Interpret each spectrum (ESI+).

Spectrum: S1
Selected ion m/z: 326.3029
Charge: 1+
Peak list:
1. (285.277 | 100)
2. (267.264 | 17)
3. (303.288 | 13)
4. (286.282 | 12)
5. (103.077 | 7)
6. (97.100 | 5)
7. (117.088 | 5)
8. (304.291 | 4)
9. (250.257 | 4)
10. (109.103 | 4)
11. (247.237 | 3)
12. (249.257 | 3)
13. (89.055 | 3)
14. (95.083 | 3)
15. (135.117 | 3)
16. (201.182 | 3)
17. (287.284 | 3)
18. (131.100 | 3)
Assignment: The ion is C20H40NO2+. Confidence 0.95. RT = 1.9 min.
Fragment ions: 285.277: C18H37O2+ (loss of C2H3N); 97.100: C7H13+

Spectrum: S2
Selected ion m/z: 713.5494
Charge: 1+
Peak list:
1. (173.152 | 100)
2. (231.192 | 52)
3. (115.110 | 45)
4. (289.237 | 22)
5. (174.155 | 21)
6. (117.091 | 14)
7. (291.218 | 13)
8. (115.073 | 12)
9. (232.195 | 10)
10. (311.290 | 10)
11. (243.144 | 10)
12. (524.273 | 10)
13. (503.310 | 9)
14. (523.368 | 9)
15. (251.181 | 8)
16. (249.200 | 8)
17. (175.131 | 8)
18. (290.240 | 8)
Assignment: The ion is C36H77N2O11+. Another ion of the same compound would help confirm this. Confidence 0.92. RT = 7.2 min.
Fragment ions: 503.310: C21H47N2O11+; 311.290: C20H39O2+; 289.237: C16H33O4+; 251.181: C19H23+; 231.192: C13H27O3+; 175.131: C9H19O3+; 173.152: C10H21O2+; 117.091: C6H13O2+; 115.110: C7H15O+; 115.073: C6H11O2+

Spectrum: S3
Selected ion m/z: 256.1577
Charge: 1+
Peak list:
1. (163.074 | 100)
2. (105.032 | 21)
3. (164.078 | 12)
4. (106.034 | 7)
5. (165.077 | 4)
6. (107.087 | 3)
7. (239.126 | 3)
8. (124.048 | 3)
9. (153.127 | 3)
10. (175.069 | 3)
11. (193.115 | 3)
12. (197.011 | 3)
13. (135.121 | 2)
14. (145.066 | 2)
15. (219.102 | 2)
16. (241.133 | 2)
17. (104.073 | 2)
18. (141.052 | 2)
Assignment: Ion C13H22NO4+, likely [M+NH4]+ of C13H18O4; structure open. Confidence 0.94. RT = 4.0 min.
Ranked candidates for C13H18O4 [M+NH4]+: 1-(2-hydroxypropoxy)propan-2-yl benzoate, CC(O)COCC(C)OC(=O)c1ccccc1 (0.28); 1-(1-hydroxypropan-2-yloxy)propan-2-yl benzoate, CC(CO)OCC(C)OC(=O)c1ccccc1 (0.09); 2-(2-hydroxypropoxy)propyl benzoate, CC(O)COC(C)COC(=O)c1ccccc1 (0.07); 2-(1-hydroxypropan-2-yloxy)propyl benzoate, CC(CO)OC(C)COC(=O)c1ccccc1 (0.03); other (0.53)
Fragment ions: 163.074: C10H11O2+ (loss of C3H11NO2); 105.032: C7H5O+

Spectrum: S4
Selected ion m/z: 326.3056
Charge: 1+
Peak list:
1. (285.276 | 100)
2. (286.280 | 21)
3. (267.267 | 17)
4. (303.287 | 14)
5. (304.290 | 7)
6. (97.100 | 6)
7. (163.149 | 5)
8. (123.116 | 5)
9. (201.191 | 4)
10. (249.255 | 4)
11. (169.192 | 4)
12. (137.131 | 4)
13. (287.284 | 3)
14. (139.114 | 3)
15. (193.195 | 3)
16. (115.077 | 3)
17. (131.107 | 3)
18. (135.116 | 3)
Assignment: The ion is C20H40NO2+. Confidence 0.95. RT = 1.7 min.
Fragment ions: 285.276: C18H37O2+ (loss of C2H3N); 267.267: C18H35O+ (loss of C2H5NO); 249.255: C18H33+ (loss of C2H7NO2); 123.116: C9H15+; 97.100: C7H13+

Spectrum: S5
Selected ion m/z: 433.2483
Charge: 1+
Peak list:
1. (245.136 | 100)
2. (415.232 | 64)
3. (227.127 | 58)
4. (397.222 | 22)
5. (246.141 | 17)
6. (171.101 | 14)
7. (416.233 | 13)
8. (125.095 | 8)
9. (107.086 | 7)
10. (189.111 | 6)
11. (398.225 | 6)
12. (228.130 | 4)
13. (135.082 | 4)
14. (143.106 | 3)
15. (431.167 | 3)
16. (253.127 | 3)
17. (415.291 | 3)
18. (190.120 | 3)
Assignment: Ion formula probably C21H37O9+. RT = 4.2 min.
Fragment ions: 415.232: C21H35O8+ (loss of H2O); 397.222: C21H33O7+ (loss of 2 H2O); 245.136: C12H21O5+; 227.127: C12H19O4+; 189.111: C9H17O4+; 171.101: C9H15O3+; 125.095: C8H13O+; 107.086: C8H11+

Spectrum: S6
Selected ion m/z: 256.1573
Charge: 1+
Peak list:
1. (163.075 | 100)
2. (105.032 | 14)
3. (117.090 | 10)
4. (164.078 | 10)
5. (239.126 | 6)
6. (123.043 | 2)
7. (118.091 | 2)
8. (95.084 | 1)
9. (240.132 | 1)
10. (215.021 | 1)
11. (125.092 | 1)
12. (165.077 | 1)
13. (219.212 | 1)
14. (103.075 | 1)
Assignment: Ion C13H22NO4+, likely [M+NH4]+ of C13H18O4; structure open. Confidence 0.97. RT = 4.1 min.
Ranked candidates for C13H18O4 [M+NH4]+: 1-(2-hydroxypropoxy)propan-2-yl benzoate, CC(O)COCC(C)OC(=O)c1ccccc1 (0.28); 1-(1-hydroxypropan-2-yloxy)propan-2-yl benzoate, CC(CO)OCC(C)OC(=O)c1ccccc1 (0.09); 2-(2-hydroxypropoxy)propyl benzoate, CC(O)COC(C)COC(=O)c1ccccc1 (0.07); 2-(1-hydroxypropan-2-yloxy)propyl benzoate, CC(CO)OC(C)COC(=O)c1ccccc1 (0.03); other (0.53)
Fragment ions: 239.126: C13H19O4+ (loss of NH3); 163.075: C10H11O2+ (loss of C3H11NO2); 117.090: C6H13O2+; 105.032: C7H5O+

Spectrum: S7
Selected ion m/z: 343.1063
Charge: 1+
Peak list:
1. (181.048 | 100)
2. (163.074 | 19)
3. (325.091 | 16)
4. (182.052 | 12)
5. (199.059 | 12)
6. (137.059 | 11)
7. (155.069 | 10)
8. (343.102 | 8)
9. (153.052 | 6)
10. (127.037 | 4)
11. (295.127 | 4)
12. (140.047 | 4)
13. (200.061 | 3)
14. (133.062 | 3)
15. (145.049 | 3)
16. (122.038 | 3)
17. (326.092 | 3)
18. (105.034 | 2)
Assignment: The ion is C15H19O9+. Confidence 1.00. RT = 2.9 min.
Fragment ions: 343.102: C15H19O9+ precursor; 325.091: C15H17O8+ (loss of H2O); 199.059: C9H11O5+; 181.048: C9H9O4+; 163.074: C10H11O2+; 155.069: C8H11O3+; 137.059: C8H9O2+; 127.037: C6H7O3+

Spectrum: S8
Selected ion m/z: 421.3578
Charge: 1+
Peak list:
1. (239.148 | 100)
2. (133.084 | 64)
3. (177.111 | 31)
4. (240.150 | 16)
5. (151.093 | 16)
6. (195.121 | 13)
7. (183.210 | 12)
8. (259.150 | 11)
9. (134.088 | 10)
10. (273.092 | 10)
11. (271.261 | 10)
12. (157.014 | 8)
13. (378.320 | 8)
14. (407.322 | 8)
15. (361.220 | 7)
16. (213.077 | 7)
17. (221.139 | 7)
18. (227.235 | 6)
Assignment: Ion C23H49O6+, likely [M+H]+ of C23H48O6; structure open. Confidence 0.90. RT = 6.8 min.
Ranked candidates for C23H48O6 [M+H]+: 2-[2-[2-[2-(2-tridecoxyethoxy)ethoxy]ethoxy]ethoxy]ethanol, CCCCCCCCCCCCCOCCOCCOCCOCCOCCO (0.15); CC(C)CCCCCCCCCCOCCOCCOCCOCCOCCO (0.04); other (0.81)
Fragment ions: 271.261: C17H35O2+; 239.148: C10H23O6+; 227.235: C15H31O+; 195.121: C8H19O5+; 183.210: C13H27+

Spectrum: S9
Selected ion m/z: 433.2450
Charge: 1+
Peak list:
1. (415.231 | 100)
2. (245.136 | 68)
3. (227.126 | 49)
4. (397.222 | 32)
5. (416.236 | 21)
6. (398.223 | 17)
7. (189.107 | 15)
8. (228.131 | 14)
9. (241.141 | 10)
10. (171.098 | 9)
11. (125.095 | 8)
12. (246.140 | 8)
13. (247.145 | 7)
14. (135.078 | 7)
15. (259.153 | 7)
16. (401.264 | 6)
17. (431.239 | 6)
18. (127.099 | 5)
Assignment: Ion formula probably C21H37O9+. RT = 4.3 min.
Fragment ions: 415.231: C21H35O8+ (loss of H2O); 397.222: C21H33O7+ (loss of 2 H2O); 259.153: C13H23O5+; 245.136: C12H21O5+; 241.141: C13H21O4+; 227.126: C12H19O4+; 135.078: C9H11O+; 125.095: C8H13O+

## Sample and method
Organism: Homo sapiens
Acquired on: maXis
Sample: material: skin swab
Title: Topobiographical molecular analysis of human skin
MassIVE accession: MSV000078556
